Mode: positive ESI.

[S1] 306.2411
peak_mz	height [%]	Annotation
67.055	24	C5H7+
81.069	27	C6H9+
91.055	100	C7H7+
105.070	34	C8H9+
119.086	34	C9H11+
131.086	38	C10H11+
133.101	34	C10H13+
143.093	35
145.100	40	C11H13+
173.128	36
ID: Composition C19H32NO2+; not identified further. It comes off at 8.2 min.

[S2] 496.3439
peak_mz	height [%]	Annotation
86.097	6	C5H12N+
95.086	4	C7H11+
104.109	21	C5H14NO+
135.077	5
184.075	31
451.345	7
478.330	17	C24H49NO6P+ (H2O lost)
478.361	6
478.467	5
496.343	100	precursor
ID: Composition C24H51NO7P+; not identified further. Class: Glycerophospholipids. Possibly formed in the source. It comes off at 8.2 min.

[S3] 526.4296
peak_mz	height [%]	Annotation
45.036	8
89.060	38
133.086	43
177.112	21
221.136	6
327.200	100	C14H31O8+
337.273	8
509.369	6
509.405	9	C27H57O8+ (NH3 lost)
526.429	52	precursor
ID: Composition C27H60NO8+; not identified further. Class: Organooxygen compounds. It comes off at 8.2 min.

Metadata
Source given for the study: unidentified soil organisms
Mass spectrometer: TripleTOF 5600
Study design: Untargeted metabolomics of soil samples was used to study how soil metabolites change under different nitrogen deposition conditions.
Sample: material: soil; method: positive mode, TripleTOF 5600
Dataset: Nitrogen deposition soil samples
Tags: untargeted soil metabolomics
Repository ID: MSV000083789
